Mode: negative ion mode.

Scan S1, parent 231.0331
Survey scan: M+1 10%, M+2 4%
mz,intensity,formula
151.0769,100,C9H11O2- (SO3 lost)
79.9570,95,
231.0335,71,precursor
80.9649,49,HO3S- (C9H10O2 lost)
150.0687,35,C9H10O2-•
136.0530,21,C8H8O2-•
165.0562,5,C9H9O3- (H2O2S lost)
123.0455,3,
137.0609,3,
Which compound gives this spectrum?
The ion is C9H11O5S-. Confidence 1.00. RT 8.2 min. Energy setting: 40.

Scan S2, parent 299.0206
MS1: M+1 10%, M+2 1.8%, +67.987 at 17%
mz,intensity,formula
231.0335,100,C9H11O5S- (CHNaO2 lost)
79.9569,55,
151.0768,50,C9H11O2- (CHNaO5S lost)
80.9649,38,HO3S-
150.0691,8,
136.0534,6,
165.0558,5,C9H9O3- (CH3NaO4S lost)
Which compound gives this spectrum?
Ion C10H12NaO7S-, likely [M-H+HCOONa]- of C9H12O5S; structure open. This ion alone may not settle the call. Confidence 0.93. RT 8.3 min. Energy setting: 40.

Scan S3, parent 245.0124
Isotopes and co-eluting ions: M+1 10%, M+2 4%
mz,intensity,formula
150.0326,100,C8H6O3-•
165.0558,62,C9H9O3- (SO3 lost)
245.0121,7,precursor
122.0376,4,
What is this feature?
Ion C9H9O6S-, likely [M-H]- of C9H10O6S; structure open. Confidence 0.98. RT 8.4 min. Energy setting: 40.
Ranked candidates for C9H10O6S [M-H]-: COc1cc(C(C)=O)ccc1OS(=O)(=O)O (in silico) (0.13) | Paeonol sulfate, COc1ccc(C(C)=O)c(OS(=O)(=O)O)c1 (0.05) | something else (0.82)

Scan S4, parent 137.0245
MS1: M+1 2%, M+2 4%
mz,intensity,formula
93.0345,100,C6H5O- (CO2 lost)
92.9198,29,
137.0249,15,precursor
108.9368,3,
Identity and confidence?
Ion C7H5O3-, likely [M-H]- of C7H6O3; structure open. Confidence 0.92. RT 8.4 min. Energy setting: 40.

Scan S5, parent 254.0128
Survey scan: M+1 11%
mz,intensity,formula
174.0562,100,C10H8NO2- (SO3 lost)
254.0123,12,precursor
131.0377,5,
146.0609,4,C9H8NO- (CO4S lost)
187.9012,3,
249.1255,3,
Identity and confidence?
Ion C10H8NO5S-, likely [M-H]- of C10H9NO5S; structure open. Confidence 0.80. RT 8.4 min. Energy setting: 40.
Ranked candidates for C10H9NO5S [M-H]-: (4-amino-3-hydroxynaphthalen-1-yl) hydrogen sulfate, Nc1c(O)cc(OS(=O)(=O)O)c2ccccc12 (0.14) | (3-amino-4-hydroxynaphthalen-1-yl) hydrogen sulfate, Nc1cc(OS(=O)(=O)O)c2ccccc2c1O (0.04) | (4-amino-3-hydroxynaphthalen-2-yl) hydrogen sulfate, Nc1c(O)c(OS(=O)(=O)O)cc2ccccc12 (0.04) | something else (0.78)

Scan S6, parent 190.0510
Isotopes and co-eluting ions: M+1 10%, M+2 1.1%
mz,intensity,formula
146.0611,100,C9H8NO- (CO2 lost)
102.9488,29,
144.0455,28,C9H6NO- (CH2O2 lost)
131.0378,24,C8H5NO-•
190.0508,12,precursor
58.9583,8,
128.0508,8,C9H6N- (CH2O3 lost)
87.9251,4,
116.0507,4,C8H6N- (C2H2O3 lost)
146.9388,3,
Which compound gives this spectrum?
The ion is C10H8NO3-. Class: Indoles and derivatives. Confidence 1.00. RT 8.5 min. Energy setting: 40.

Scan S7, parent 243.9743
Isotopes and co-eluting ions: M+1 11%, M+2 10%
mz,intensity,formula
164.0179,100,C8H6NOS- (SO3 lost)
146.9615,20,
243.9750,15,precursor
118.9659,10,
174.9560,6,
137.0068,3,
79.9568,2,
Annotation?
Ion C8H6NO4S2-, likely [M-H]- of C8H7NO4S2; structure open. Class: Organic sulfuric acids and derivatives. Confidence 0.97. RT 8.5 min. Energy setting: 40.

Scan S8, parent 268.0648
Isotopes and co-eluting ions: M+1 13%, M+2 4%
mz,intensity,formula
268.0654,100,precursor
79.9570,90,
188.1077,82,C12H14NO- (SO3 lost)
172.0771,73,C11H10NO- (CH4O3S lost)
252.0339,58,C11H10NO4S- (CH4 lost)
80.9649,3,
171.0817,2,
Best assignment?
Best ion formula, uncertain: C12H14NO4S-. Confidence 0.83. RT 8.5 min. Energy setting: 40.
Ranked candidates for C12H15NO4S [M-H]-: CC1=CC(C)(C)Nc2ccc(OS(=O)(=O)O)cc21 (in silico) (0.15) | something else (0.85)

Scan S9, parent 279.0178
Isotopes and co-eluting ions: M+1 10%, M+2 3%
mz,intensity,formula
169.0144,100,C7H5O5- (C2H6O3S lost)
79.9569,78,
184.0381,56,C8H8O5-•
153.9912,24,
279.0190,21,precursor
199.0614,15,C9H11O5- (SO3 lost)
80.9650,5,HO3S- (C9H10O5 lost)
212.0017,3,
177.0613,3,
263.9935,3,
58.9676,2,
Best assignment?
Ion C9H11O8S-, likely [M-H]- of C9H12O8S; structure open. Class: Organic sulfuric acids and derivatives. Confidence 0.99. RT 8.5 min. Energy setting: 40.

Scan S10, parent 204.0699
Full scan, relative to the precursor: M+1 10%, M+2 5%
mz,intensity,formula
75.0270,100,C3H7S- (C5H7NO3 lost)
84.0449,21,C4H6NO- (C4H8O2S lost)
123.0458,8,C7H7O2- (CH7NOS lost)
124.0490,3,
158.9505,2,
116.0508,2,
Annotation?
The ion is C8H14NO3S-. Confidence 1.00. RT 8.5 min. Energy setting: 40.

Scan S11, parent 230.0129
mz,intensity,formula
150.0563,100,C8H8NO2- (SO3 lost)
79.9570,35,
230.0126,8,precursor
112.9856,6,
108.0454,6,C6H6NO- (C2H2O4S lost)
156.9562,4,
51.0701,4,
51.0726,3,
What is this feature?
Ion C8H8NO5S-, likely [M-H]- of C8H9NO5S; structure open. Confidence 0.98. RT 8.5 min. Energy setting: 40.
Ranked candidates for C8H9NO5S [M-H]-: Paracetamol sulfate, CC(=O)Nc1ccc(OS(=O)(=O)O)cc1 (0.16) | something else (0.84)

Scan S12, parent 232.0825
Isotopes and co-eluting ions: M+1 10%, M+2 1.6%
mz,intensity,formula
71.0134,100,C3H3O2- (C6H11NO4 lost)
115.0039,70,C4H3O4- (C5H11NO2 lost)
114.0196,51,C4H4NO3- (C5H10O3 lost)
158.0099,42,C5H4NO5- (C4H10O lost)
72.0087,9,C2H2NO2- (C7H12O4 lost)
70.0294,7,C3H4NO- (C6H10O5 lost)
60.0084,5,CH2NO2- (C8H12O4 lost)
232.0819,5,precursor
Identity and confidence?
Ion C9H14NO6-, likely [M-H]- of C9H15NO6; structure open. Confidence 1.00. RT 8.5 min. Energy setting: 40.
Ranked candidates for C9H15NO6 [M-H]-: Nalpha-(tert-butoxycarbonyl)-l-aspartic acid, CC(C)(C)OC(=O)NC(CC(=O)O)C(=O)O (0.39) | something else (0.61)

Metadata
Organism: Canis lupus familiaris
Mass spectrometer: Thermo Q Exactive Orbitrap
Run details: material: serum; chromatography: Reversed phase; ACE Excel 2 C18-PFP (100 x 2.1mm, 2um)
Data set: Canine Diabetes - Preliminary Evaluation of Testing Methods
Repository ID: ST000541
